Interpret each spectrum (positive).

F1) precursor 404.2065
strong (>30%): 105.0708 [C8H9+] 121.0650 [C8H9O+] 387.1791 [C22H27O6+] 404.2062 [C22H30NO6+ precursor]
medium (5-30%): 129.0549 [C6H9O3+] 147.0649 [C6H11O4+] 267.1225 [C14H19O5+]
weak (<5%): 69.0358 93.0707 [C7H9+] 281.1017 [C14H17O6+] 369.1688 [C22H25O5+]
Annotation: Likely formula C22H26O6 ([M+NH4]+, ion C22H30NO6+). It comes off at 0.6 min.
Ranked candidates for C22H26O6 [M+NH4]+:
  Cc1ccc(C2OC3COC(c4ccc(C)cc4)OC3C(C(O)CO)O2)cc1, p=0.47
  Cc1cccc(C2OC3COC(c4cccc(C)c4)OC3C(C(O)CO)O2)c1, p=0.06
  Cc1ccccc1C1OC2COC(c3ccccc3C)OC2C(C(O)CO)O1, p=0.05
  Cc1ccc(C2OCC(C3OC(c4ccc(C)cc4)OC3C(O)CO)O2)cc1, p=0.04
  not listed, p=0.38

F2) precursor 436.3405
strong (>30%): 149.0229 [C8H5O3+] 391.2830 [C24H39O4+] 436.3416 [C26H46NO4+ precursor]
medium (5-30%): 167.0332 [C8H7O4+] 279.1591 [C16H23O4+] 419.3146 [C26H43O4+]
weak (<5%): 57.0737 71.0882 88.1134 113.1326 [C8H17+] 249.2098 261.1505 275.1608 278.2072 293.1734 [C17H25O4+] 419.3601
Annotation: Likely formula C26H42O4 ([M+NH4]+, ion C26H46NO4+). It comes off at 4.0 min.

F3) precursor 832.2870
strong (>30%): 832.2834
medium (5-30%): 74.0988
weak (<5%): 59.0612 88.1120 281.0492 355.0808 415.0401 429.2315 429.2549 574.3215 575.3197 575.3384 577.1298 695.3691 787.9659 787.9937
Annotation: Not annotated. It comes off at 5.5 min.

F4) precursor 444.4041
strong (>30%): 185.1172 [C10H17O3+] 427.3773 [C26H51O4+] 444.4017 [C26H54NO4+ precursor]
medium (5-30%): 139.1119 [C9H15O+] 203.1270 [C10H19O4+] 297.2428 315.1800 315.2532 [C18H35O4+] 427.3061
weak (<5%): 121.1011
Annotation: Composition C26H54NO4+; not identified further. It comes off at 5.6 min.

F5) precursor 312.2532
strong (>30%): 277.2152 [C18H29O2+] 295.2248 [C18H31O3+]
medium (5-30%): 183.1014 [C10H15O3+] 312.2508 [C18H34NO3+ precursor]
weak (<5%): 88.1136 137.0587 [C8H9O2+] 167.1436 [C11H19O+] 193.1573 239.1281 259.2046 [C18H27O+]
Annotation: Composition C18H34NO3+; not identified further. It comes off at 5.8 min.

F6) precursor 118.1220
strong (>30%): 86.0975 [C5H12N+] 118.1227 [C6H16NO+ precursor]
medium (5-30%): 58.0682 72.0818 [C4H10N+] 100.1129 [C6H14N+] 101.1220
weak (<5%): 59.0530 74.0616
Annotation: Composition C6H16NO+; not identified further. It comes off at 6.6 min.

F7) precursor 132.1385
strong (>30%): 86.0976 [C5H12N+] 132.1382 [C7H18NO+ precursor]
medium (5-30%): 58.0684 114.1273 [C7H16N+]
weak (<5%): 72.0830 90.0922 [C4H12NO+] 100.1130 [C6H14N+] 115.1354
Annotation: Likely formula C7H17NO ([M+H]+, ion C7H18NO+). Likely class: Organonitrogen compounds. It comes off at 7.8 min.

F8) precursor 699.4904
strong (>30%): 699.4904 [C37H73NaO8P+ precursor]
medium (5-30%): 579.5342 [C35H72NaO4+] 601.5151 [C37H70NaO4+]
Annotation: Likely formula C37H73O8P ([M+Na]+, ion C37H73NaO8P+). It comes off at 9.8 min.

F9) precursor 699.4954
strong (>30%): 699.4930 [C37H73NaO8P+ precursor]
medium (5-30%): 579.5353 [C35H72NaO4+] 601.5170 [C37H70NaO4+]
Annotation: Likely formula C37H73O8P ([M+Na]+, ion C37H73NaO8P+). It comes off at 12.6 min.

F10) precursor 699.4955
strong (>30%): 699.4911 [C37H73NaO8P+ precursor]
medium (5-30%): 579.5325 [C35H72NaO4+] 601.5154 [C37H70NaO4+]
Annotation: Likely formula C37H73O8P ([M+Na]+, ion C37H73NaO8P+). It comes off at 13.1 min.

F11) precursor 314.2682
strong (>30%): 279.2317 [C18H31O2+] 297.2422 [C18H33O3+] 314.2704 [C18H36NO3+ precursor]
medium (5-30%): 88.1132 91.0552 [C7H7+] 93.0712 [C7H9+] 95.0868 [C7H11+] 121.1018 [C9H13+] 135.1169 [C10H15+] 149.0235 149.0963 [C10H13O+] 150.0259 219.2112 [C16H27+] 233.2268 [C17H29+] 243.2104 [C18H27+] 261.2216 [C18H29O+] 297.1688 297.2061
Annotation: Likely formula C18H32O3 ([M+NH4]+, ion C18H36NO3+). It comes off at 14.7 min.

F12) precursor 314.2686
strong (>30%): 279.2301 [C18H31O2+] 297.2402 [C18H33O3+] 314.2707 [C18H36NO3+ precursor]
medium (5-30%): 81.0718 88.1120 91.0552 [C7H7+] 95.0851 [C7H11+] 109.0998 [C8H13+] 121.1012 [C9H13+] 135.0799 [C9H11O+] 149.0204 219.2054 233.2280 [C17H29+] 243.2109 [C18H27+] 261.2191 [C18H29O+] 281.0509 297.2046
weak (<5%): 92.0585
Annotation: Likely formula C18H32O3 ([M+NH4]+, ion C18H36NO3+). It comes off at 17.9 min.

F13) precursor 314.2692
strong (>30%): 279.2314 [C18H31O2+] 297.2414 [C18H33O3+] 314.2687 [C18H36NO3+ precursor]
medium (5-30%): 91.0550 [C7H7+] 93.0714 95.0874 107.0864 [C8H11+] 121.1016 [C9H13+] 135.0811 [C9H11O+] 135.1162 [C10H15+] 149.0222 149.0954 [C10H13O+] 153.0929 219.2103 [C16H27+] 233.2269 [C17H29+] 243.2107 [C18H27+] 261.2211 [C18H29O+] 297.2066
Annotation: Likely formula C18H32O3 ([M+NH4]+, ion C18H36NO3+). It comes off at 18.1 min.

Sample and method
Material: standard lipid mix
Run type: standard
Data set: Metabolomics Workbench ST000819 - GNPS - Looking for changes in lipid levels with knock out of ACADM (shACADM) (part II)
